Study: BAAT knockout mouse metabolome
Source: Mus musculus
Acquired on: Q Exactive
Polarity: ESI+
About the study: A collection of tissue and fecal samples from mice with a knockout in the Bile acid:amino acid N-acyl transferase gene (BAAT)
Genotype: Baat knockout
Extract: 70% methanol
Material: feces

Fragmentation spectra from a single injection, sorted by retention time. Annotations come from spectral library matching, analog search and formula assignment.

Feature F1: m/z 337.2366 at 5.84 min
55.0545[307](C4H7+)  67.0543[1000](C5H7+)  69.0699[251](C5H9+)  71.0854[163](C5H11+)  79.0541[313](C6H7+)  81.0698[740](C6H9+)
91.0673[200]  93.0698[597](C7H9+)  95.0490[196](C6H7O+)  95.0855[322](C7H11+)  105.0700[439](C8H9+)  107.0855[251](C8H11+)
109.0648[245](C7H9O+)  109.1010[161](C8H13+)  117.0700[423](C9H9+)  119.0857[457](C9H11+)  121.0650[197](C8H9O+)  121.1012[191](C9H13+)
129.0701[217](C10H9+)  131.0851[472](C10H11+)  133.1012[254](C10H13+)  143.0857[240](C11H11+)  145.1013[210](C11H13+)  157.1012[184](C12H13+)
169.1011[161](C13H13+)  173.1325[217](C13H17+)  175.1481[248](C13H19+)  185.1318[186](C14H17+)  189.1638[200](C14H21+)  191.1425[186](C13H19O+)
193.1590[232](C13H21O+)  275.2009[290](C18H27O2+ (C2H6O2 lost))  283.2053[169](C20H27O+ (3 H2O lost))  293.2118[164](C18H29O3+ (C2H4O lost))  301.2156[810](C20H29O2+ (2 H2O lost))  319.2258[528](C20H31O3+ (H2O lost))
Ion formula C20H33O4+; adduct and structure open. Confidence 1.00.

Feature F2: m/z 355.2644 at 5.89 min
55.0545[77](C4H7+)  67.0543[79](C5H7+)  69.0699[89](C5H9+)  79.0544[92](C6H7+)  81.0701[161](C6H9+)  85.0652[57](C5H9O+)
91.0543[106](C7H7+)  93.0700[118](C7H9+)  95.0859[191](C7H11+)  101.0602[65](C5H9O2+)  105.0698[161](C8H9+)  107.0860[143](C8H11+)
109.1015[123](C8H13+)  111.0066[50]  119.0856[152](C9H11+)  121.1010[60](C9H13+)  123.1178[65]  130.8547[50]
131.0854[120](C10H11+)  133.1013[113](C10H13+)  135.1170[60](C10H15+)  145.1016[134](C11H13+)  157.1010[88](C12H13+)  159.1163[101](C12H15+)
161.1333[86]  175.1474[86](C13H19+)  183.1169[62](C14H15+)  199.1480[90](C15H19+)  213.1640[138](C16H21+)  261.0208[80]
328.3756[60]  355.2640[1000](C24H35O2+ precursor)
Ion formula C24H35O2+; adduct and structure open. Class: Steroids and steroid derivatives. May be an in-source fragment. Confidence 1.00.

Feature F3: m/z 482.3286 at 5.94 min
75.0262[1000](C3H7S+)  79.0541[28]  81.0697[56](C6H9+)  92.0528[186](C3H10NS+)  93.0699[60](C7H9+)  95.0854[50](C7H11+)
105.0698[54](C8H9+)  107.0855[73](C8H11+)  109.1011[35]  119.0855[56](C9H11+)  121.1011[36]  131.0856[48](C10H11+)
133.1012[47](C10H13+)  143.0855[36]  145.1011[52](C11H13+)  147.1165[41](C11H15+)  157.1011[65](C12H13+)  159.1168[55](C12H15+)
161.1327[44](C12H17+)  171.1169[46](C13H15+)  173.1325[29]  174.0947[69](C8H16NOS+)  183.1170[37]  185.1324[40](C14H17+)
199.1485[39]  209.1324[60](C16H17+)  211.1481[37]  213.1638[45](C16H21+)  227.1430[35]  227.1790[31]
241.1951[29]  319.2408[74](C24H31+)  337.2519[151](C24H33O+)  428.2972[575](C27H42NOS+ (3 H2O lost))  446.3079[226](C27H44NO2S+ (2 H2O lost))  464.3196[64](C27H46NO3S+ (H2O lost))
Ion C27H48NO4S+, likely [M+H]+ of C27H47NO4S; structure open. Class: Steroids and steroid derivatives. Confidence 0.99.
Structure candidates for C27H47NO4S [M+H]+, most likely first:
  CSCCNC(=O)CCC(C)C1CCC2C3C(O)CC4CC(O)CCC4(C)C3CC(O)C12C (45%)
  CSCCNC(=O)CCC(C)C1CCC2C3C(O)C(O)C4CC(O)CCC4(C)C3CCC12C (14%)
  CSCCNC(=O)CCC(C)C1C(O)CC2C3C(O)CC4CC(O)CCC4(C)C3CCC21C (in silico) (3%)
  none of these (38%)

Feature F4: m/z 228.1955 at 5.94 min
55.0545[331](C4H7+)  57.0701[42](C4H9+)  67.0543[483](C5H7+)  69.0698[221](C5H9+)  71.0492[51](C4H7O+)  79.0540[63](C6H7+)
81.0698[581](C6H9+)  83.0854[361](C6H11+)  85.0648[60](C5H9O+)  93.0698[129](C7H9+)  95.0854[1000](C7H11+)  97.0648[70](C6H9O+)
97.1012[227](C7H13+)  105.0697[53](C8H9+)  107.0854[71](C8H11+)  109.1012[476](C8H13+)  111.0805[77](C7H11O+)  111.1168[39]
116.9515[64]  117.9594[49]  118.9673[208]  119.0855[117](C9H11+)  119.9751[203]  123.1165[61](C9H15+)
133.1011[132](C10H13+ (C3H13NO2 lost))  134.9623[69]  137.0957[61]  147.1164[72](C11H15+ (C2H11NO2 lost))  149.1322[62](C11H17+ (C2H9NO2 lost))  151.1476[82](C11H19+ (C2H7NO2 lost))
163.9646[189]  175.1480[514](C13H19+ (2 H2O + NH3 lost))  181.9754[52]  193.1585[255](C13H21O+ (H2O + NH3 lost))  211.1690[123](C13H23O2+ (NH3 lost))  228.1957[200](C13H26NO2+ precursor)
Ion formula C13H26NO2+; adduct and structure open. Confidence 1.00.

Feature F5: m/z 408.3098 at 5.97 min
55.0543[52](C4H7+)  67.0543[49](C5H7+)  79.0541[72](C6H7+)  81.0697[124](C6H9+)  91.0540[55](C7H7+)  93.0699[107](C7H9+)
95.0854[118](C7H11+)  105.0699[152](C8H9+)  107.0855[166](C8H11+)  109.1012[70](C8H13+)  119.0854[143](C9H11+)  121.1011[70](C9H13+)
131.0851[87](C10H11+)  133.1006[111](C10H13+)  143.0854[75](C11H11+)  145.1012[134](C11H13+)  147.1173[88](C11H15+)  157.1010[63](C12H13+)
159.1167[144](C12H15+)  171.1165[86](C13H15+)  173.1322[51](C13H17+)  185.1315[81](C14H17+)  199.1476[94](C15H19+)  201.1638[52](C15H21+)
211.1478[58](C16H19+)  213.1636[114](C16H21+)  227.1792[63]  247.1692[49](C16H23O2+)  337.2504[63]  353.2456[66]
354.2498[60]  355.2624[1000](C24H35O2+ (2 H2O + NH3 lost))  372.2615[92]  373.2729[597](C24H37O3+ (H2O + NH3 lost))  389.2686[60]  390.2706[71]
Ion formula C24H42NO4+; adduct and structure open. Class: Steroids and steroid derivatives. Confidence 1.00.
Structure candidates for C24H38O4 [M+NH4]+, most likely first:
  Apocholic acid, CC(CCC(=O)O)C1CCC2=C3CCC4CC(O)CCC4(C)C3CC(O)C21C (37%)
  7alpha-hydroxy-3-oxo-5beta-cholan-24-oate, CC(CCC(=O)O)C1CCC2C3C(O)CC4CC(=O)CCC4(C)C3CCC12C (7%)
  none of these (56%)

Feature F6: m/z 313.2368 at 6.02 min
55.0180[63]  55.0545[236](C4H7+)  57.0337[70]  57.0701[91](C4H9+)  67.0542[380](C5H7+)  69.0699[135](C5H9+)
71.0491[141](C4H7O+)  71.0854[539](C5H11+)  79.0541[175](C6H7+)  81.0697[284](C6H9+)  83.0489[139](C5H7O+)  83.0854[118](C6H11+)
93.0698[206](C7H9+)  95.0854[209](C7H11+)  97.0646[88](C6H9O+)  97.1011[149](C7H13+)  99.0803[427](C6H11O+)  105.0698[63](C8H9+)
107.0854[173](C8H11+)  109.1010[129](C8H13+)  119.0855[76](C9H11+)  121.1009[90](C9H13+)  125.0960[62](C8H13O+)  127.1117[140]
133.1010[75]  135.1166[111](C10H15+)  141.1272[593](C9H17O+)  151.1115[113](C10H15O+)  161.1322[105](C12H17+)  163.1114[153](C11H15O+)
169.1221[195]  179.1436[64](C12H19O+)  259.2037[62]  277.2161[541](C18H29O2+ (2 H2O lost))  295.2262[1000](C18H31O3+ (H2O lost))  313.2365[70](C18H33O4+ precursor)
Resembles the [M+H-H2O]+ spectrum of 8-hydroxy-8-(3-octyloxiran-2-yl)octanoic acid (CCCCCCCCC1OC1C(O)CCCCCCC(=O)O, m/z 297.2424); the precursor differs by +O. 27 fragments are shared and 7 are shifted. Ion formula C18H33O4+. Probably an extra oxygen (hydroxylated or oxidized form); the site is not known. Treat the relationship as a lead only.

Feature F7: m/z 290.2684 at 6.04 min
56.0497[108](C3H6N+)  57.0700[87](C4H9+)  58.0653[60](C3H8N+)  60.0445[16](C2H6NO+)  71.0854[39](C5H11+)  74.0600[103](C3H8NO+)
85.1010[13]  86.0597[13]  88.0756[333](C4H10NO+)  118.0861[49](C5H12NO2+)  122.0811[54](C4H12NO3+)  242.2473[364](C15H32NO+ (CH4O2 lost))
272.2581[16](C16H34NO2+ (H2O lost))  290.2685[1000](C16H36NO3+ precursor)
Ion formula C16H36NO3+; adduct and structure open. Class: Organonitrogen compounds. Confidence 0.99.

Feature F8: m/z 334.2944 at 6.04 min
56.0497[35](C3H6N+)  57.0701[38](C4H9+)  58.0651[53](C3H8N+)  67.0541[39](C5H7+)  74.0598[36](C3H8NO+)  86.0600[44](C4H8NO+)
88.0755[247](C4H10NO+)  132.1021[62](C6H14NO2+)  162.1111[40]  218.2148[34]  226.0631[38]  236.2142[32]
242.2478[258](C15H32NO+ (C3H8O3 lost))  281.2778[29]  286.2742[84](C17H36NO2+ (CH4O2 lost))  334.2941[1000](C18H40NO4+ precursor)
Ion formula C18H40NO4+; adduct and structure open. Class: Organonitrogen compounds. Confidence 0.97.

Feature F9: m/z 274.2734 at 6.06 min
55.0450[12]  55.0545[11]  57.0700[109](C4H9+)  58.0652[58](C3H8N+)  62.0600[15]  70.0651[43](C4H8N+)
71.0855[31](C5H11+)  83.0855[13]  86.0963[32](C5H12N+)  88.0754[40](C4H10NO+)  106.0859[38](C4H12NO2+)  157.1334[18]
212.2370[536](C14H30N+ (C2H6O2 lost))  274.2737[1000](C16H36NO2+ precursor)
Ion C16H36NO2+, likely [M+H]+ of C16H35NO2; structure open. Confidence 0.97.
Structure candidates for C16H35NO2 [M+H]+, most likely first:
  2-[2-(dodecylamino)ethoxy]ethanol, CCCCCCCCCCCCNCCOCCO (8%)
  Lauryldiethanolamine, CCCCCCCCCCCCN(CCO)CCO (5%)
  none of these (87%)

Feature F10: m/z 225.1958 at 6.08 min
53.0390[7]  55.0545[90](C4H7+)  57.0701[38](C4H9+)  58.0653[31](C3H8N+)  59.0684[9]  60.0809[9]
61.0398[180]  74.9121[9]  79.0543[34](C6H7+)  80.0576[26]  81.0698[25](C6H9+)  83.0854[157](C6H11+ (*C1CCCCC1))
91.0541[27](C7H7+)  91.0661[17]  92.0576[20]  93.0698[62](C7H9+)  94.0733[61]  95.0855[10]
96.0526[10]  100.1120[352](C6H14N+ (*NC1CCCCC1))  109.0648[19](C7H9O+)  109.1015[9]  114.8400[8]  116.9722[10]
120.0525[13]  121.0651[27](C8H9O+)  122.0688[33]  129.1400[8]  143.1178[102](C7H15N2O+ (*NC(=O)NC1CCCCC1))  156.9757[10]
161.9703[16]  165.0547[24]  166.0581[53]  176.1886[9]  210.1258[30]  225.1958[1000](C13H25N2O+ precursor)
Best structure, with high confidence: Dicyclohexylurea, O=C(NC1CCCCC1)NC1CCCCC1 (C13H24N2O, [M+H]+). Class: Organic carbonic acids and derivatives. Confidence 0.96.
Structure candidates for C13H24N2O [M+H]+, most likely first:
  Dicyclohexylurea, O=C(NC1CCCCC1)NC1CCCCC1 (96%)
  none of these (4%)

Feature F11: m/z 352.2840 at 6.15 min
67.0542[70](C5H7+)  79.0542[72](C6H7+)  81.0698[114](C6H9+)  83.9864[49]  85.0646[151](C5H9O+)  91.0542[100](C7H7+)
93.0695[82](C7H9+)  95.0856[77](C7H11+)  105.0698[152](C8H9+)  107.0854[166](C8H11+)  109.1009[132](C8H13+)  119.0855[74](C9H11+)
121.1011[129](C9H13+)  129.0693[58](C10H9+)  131.0852[118](C10H11+)  133.1012[172](C10H13+)  135.1167[75](C10H15+)  145.1007[113](C11H13+)
147.1171[152](C11H15+)  149.1324[102](C11H17+)  151.1114[87](C10H15O+)  159.1170[185](C12H15+)  161.1323[196](C12H17+)  171.1165[105](C13H15+)
173.1319[81](C13H17+)  185.1321[74](C14H17+)  187.1487[107](C14H19+)  199.1474[58]  211.1469[65]  225.1629[66]
273.2207[128](C19H29O+ (C2H9NO2 lost))  281.2261[247](C21H29+ (H9NO3 lost))  299.2362[702](C21H31O+ (2 H2O + NH3 lost))  317.2466[1000](C21H33O2+ (H2O + NH3 lost))  352.2845[409](C21H38NO3+ precursor)
Ion formula C21H38NO3+; adduct and structure open. Class: Steroids and steroid derivatives. Confidence 1.00.

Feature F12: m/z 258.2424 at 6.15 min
57.0701[132](C4H9+)  58.0654[41](C3H8N+)  70.0223[21]  71.0854[68](C5H11+)  71.9128[17]  73.0283[457](C3H5O2+)
86.0958[29](C5H12N+)  91.0681[27]  92.1113[21]  104.1068[54](C5H14NO+)  144.9517[25]  163.8900[21]
212.2368[334](C14H30N+ (CH2O2 lost))  258.2423[1000](C15H32NO2+ precursor)
Ion C15H32NO2+, likely [M+H]+ of C15H31NO2; structure open. Confidence 0.84.

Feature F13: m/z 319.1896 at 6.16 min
55.0545[106](C4H7+)  67.0542[84](C5H7+)  69.0698[51](C5H9+)  73.0282[83](C3H5O2+)  79.0540[45](C6H7+)  81.0700[69](C6H9+)
93.0698[64](C7H9+)  105.0697[49](C8H9+)  107.0852[51](C8H11+)  109.1007[66](C8H13+)  121.1007[59](C9H13+)  122.0726[62]
125.0966[63](C8H13O+)  135.0802[48](C9H11O+)  137.0961[131](C9H13O+)  149.0962[194](C10H13O+)  165.0908[1000](C10H13O2+)  171.1161[61](C13H15+)
175.1112[46](C12H15O+)  177.0909[73](C11H13O2+)  189.0920[66]  199.1118[45](C14H15O+)  203.1063[232](C13H15O2+)  205.1223[71](C13H17O2+)
273.1490[57](C17H21O3+ (C2H6O lost))  283.1678[218](C19H23O2+ (2 H2O lost))  301.1796[287](C19H25O3+ (H2O lost))  319.1901[128](C19H27O4+ precursor)
Ion formula C19H27O4+; adduct and structure open. Confidence 1.00.

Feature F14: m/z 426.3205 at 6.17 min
55.0544[31](C4H7+)  67.0542[29](C5H7+)  79.0541[29](C6H7+)  81.0697[68](C6H9+)  83.0854[33](C6H11+)  93.0697[54](C7H9+)
95.0854[76](C7H11+)  101.0597[31](C5H9O2+ (*C(C)CCC(=O)O))  105.0698[90](C8H9+)  107.0854[80](C8H11+)  109.1009[40](C8H13+)  119.0854[85](C9H11+)
121.1011[39](C9H13+)  131.0854[47](C10H11+)  133.1010[67](C10H13+)  135.1167[28]  145.1010[97](C11H13+)  147.1166[66](C11H15+)
157.1009[52](C12H13+)  159.1166[102](C12H15+)  161.1324[42](C12H17+)  171.1166[36](C13H15+)  173.1323[40](C13H17+)  185.1320[49](C14H17+)
199.1476[64](C15H19+)  209.1322[41](C16H17+)  213.1634[95](C16H21+)  227.1432[37](C16H19O+)  227.1790[45](C17H23+)  239.1791[41]
245.1532[71]  254.2031[31]  319.2415[42]  337.2516[66](C24H33O+ (H11NO4 lost))  355.2623[1000](C24H35O2+ (H9NO3 lost))  373.2728[508](C24H37O3+ (2 H2O + NH3 lost))
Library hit: cholic acid; C24H40O5; [M+NH4]+; C1CC2(C)C(CC1O)CC(O)C1C2CC(O)C2(C)C(C(C)CCC(=O)O)CCC12. Belongs to Lipids and lipid-like molecules > Steroids and steroid derivatives.

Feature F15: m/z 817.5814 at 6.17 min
55.0544[39]  67.0543[52](C5H7+)  81.0698[90](C6H9+)  93.0700[82](C7H9+)  95.0853[90](C7H11+)  105.0699[117](C8H9+)
107.0854[113](C8H11+)  109.1009[64](C8H13+)  119.0853[102](C9H11+)  121.1010[61](C9H13+)  131.0852[67](C10H11+)  133.1009[92](C10H13+)
135.1169[46](C10H15+)  145.1013[104](C11H13+)  147.1169[75](C11H15+)  157.1010[52](C12H13+)  159.1168[97](C12H15+)  161.1322[89](C12H17+)
171.1167[54](C13H15+)  173.1320[47](C13H17+)  185.1324[64](C14H17+)  199.1477[45](C15H19+)  213.1639[93](C16H21+)  227.1788[52](C17H23+)
241.1951[38]  245.1534[51](C16H21O2+)  255.2105[128](C19H27+)  257.2260[67](C19H29+)  273.2207[44](C19H29O+)  285.2577[44](C21H33+)
313.2518[49](C22H33O+)  331.2625[129](C22H35O2+)  337.2528[58](C24H33O+)  355.2625[1000](C24H35O2+)  373.2730[690](C24H37O3+)  391.2837[178](C24H39O4+)
Ion formula C48H81O10+; adduct and structure open. Class: Steroids and steroid derivatives. Confidence 1.00.
Structure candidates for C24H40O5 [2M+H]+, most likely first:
  cholic acid, CC(CCC(=O)O)C1CCC2C3C(O)CC4CC(O)CCC4(C)C3CC(O)C12C (30%)
  none of these (70%)

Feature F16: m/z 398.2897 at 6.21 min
55.0544[156](C4H7+)  67.0544[317](C5H7+)  69.0699[135](C5H9+)  79.0542[264](C6H7+)  81.0698[322](C6H9+)  83.0856[117](C6H11+)
91.0648[102]  93.0697[255](C7H9+)  95.0853[300](C7H11+)  105.0696[460](C8H9+)  107.0489[115](C7H7O+)  107.0855[195](C8H11+)
109.1009[125](C8H13+)  117.0697[276](C9H9+)  119.0854[208](C9H11+)  129.0701[146](C10H9+)  131.0856[348](C10H11+)  133.0645[90](C9H9O+)
135.1170[109](C10H15+)  143.0855[142](C11H11+)  145.0650[88](C10H9O+)  145.1012[220](C11H13+)  159.1163[84](C12H15+)  163.0750[86](C10H11O2+)
169.1008[123](C13H13+)  173.1319[117](C13H17+)  187.1471[95](C14H19+)  199.1485[98](C15H19+)  215.1430[99](C15H19O+)  233.1531[204]
285.2200[105](C20H29O+)  299.2352[141]  309.2213[120](C22H29O+ (H11NO4 lost))  327.2320[1000](C22H31O2+ (H9NO3 lost))  345.2417[848](C22H33O3+ (2 H2O + NH3 lost))  363.2531[169](C22H35O4+ (H2O + NH3 lost))
Ion C22H40NO5+, likely [M+NH4]+ of C22H36O5; structure open. Class: Fatty Acyls. Confidence 0.96.
Structure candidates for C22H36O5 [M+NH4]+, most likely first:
  Limaprost, CCCCC(C)CC(O)C=CC1C(O)CC(=O)C1CCCCC=CC(=O)O (18%)
  CCCCCCCC(=O)C=CC1C(O)CC(=O)C1CCCCCCC(=O)O (9%)
  1a,1b-dihomo-PGE2 (LMFA03010155), CCCCCC(O)C=CC1C(O)CC(=O)C1CC=CCCCCCC(=O)O (9%)
  C=CC(O)(CC=CC1C(O)CC(=O)C1CCCCCCC(=O)O)CCCC (8%)
  Dihomo-PGI2, CCCCCC(O)C=CC1C(O)CC2OC(=CCCCCCC(=O)O)CC21 (8%)
  none of these (48%)

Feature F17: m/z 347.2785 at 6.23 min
55.0181[49](C3H3O+)  55.0544[190](C4H7+)  67.0543[606](C5H7+)  69.0698[284](C5H9+)  71.0493[81](C4H7O+)  79.0541[216](C6H7+)
81.0698[767](C6H9+)  83.0857[137](C6H11+)  91.0544[110](C7H7+)  91.0646[102]  93.0698[273](C7H9+)  95.0855[723](C7H11+)
97.0649[67](C6H9O+)  97.1014[120](C7H13+)  105.0696[74](C8H9+)  107.0857[204](C8H11+)  109.1011[352](C8H13+)  119.0855[85](C9H11+)
121.1011[221](C9H13+)  123.1165[188](C9H15+)  133.1013[64](C10H13+)  135.1171[115](C10H15+)  137.1325[88](C10H17+)  147.1171[99](C11H15+)
149.1329[79](C11H17+)  161.1326[94](C12H17+)  165.1278[67](C11H17O+)  173.1331[83](C13H17+)  243.2105[85](C18H27+)  261.2211[244](C18H29O+ (CH10O4 lost))
279.2313[1000](C18H31O2+ (CH8O3 lost))  293.2117[85]  294.2153[104]  297.2430[143](C18H33O3+ (CH6O2 lost))  311.2225[58]  312.2257[82]
Ion C19H39O5+, likely [M+H]+ of C19H38O5; structure open. Class: Fatty Acyls. Confidence 0.96.
Structure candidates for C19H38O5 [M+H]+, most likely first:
  methyl (9S,12S,13S)-9,12,13-trihydroxyoctadecanoate, CCCCCC(O)C(O)CCC(O)CCCCCCCC(=O)OC (30%)
  methyl 9,10,13-trihydroxyoctadecanoate, CCCCCC(O)CCC(O)C(O)CCCCCCCC(=O)OC (5%)
  methyl 9,10,12-trihydroxyoctadecanoate, CCCCCCC(O)CC(O)C(O)CCCCCCCC(=O)OC (3%)
  CCCCCC(O)C(O)CC(O)CCCCCCCCC(=O)OC (in silico) (3%)
  none of these (59%)

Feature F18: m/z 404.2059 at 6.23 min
55.0544[20]  57.0336[23]  69.0335[128](C4H5O+)  79.0542[21]  81.0334[21]  83.0491[44](C5H7O+)
85.0283[42](C4H5O2+)  93.0698[185](C7H9+)  105.0698[1000](C8H9+)  111.0440[34]  119.0490[27]  121.0647[377](C8H9O+)
129.0546[49](C6H9O3+)  147.0650[51](C6H11O4+)  267.1220[40](C14H19O5+)  387.1799[35]
Ion C22H30NO6+, likely [M+NH4]+ of C22H26O6; structure open. Confidence 0.97.
Structure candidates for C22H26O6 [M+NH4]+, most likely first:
  Cc1ccc(C2OC3COC(c4ccc(C)cc4)OC3C(C(O)CO)O2)cc1 (47%)
  Cc1ccc(C2OCC(C(O)C(O)C3COC(c4ccc(C)cc4)O3)O2)cc1 (9%)
  Cc1ccccc1C1OC2COC(c3ccccc3C)OC2C(C(O)CO)O1 (4%)
  Cc1ccc(C2OCC(C3OC(c4ccc(C)cc4)OC3C(O)CO)O2)cc1 (3%)
  none of these (37%)
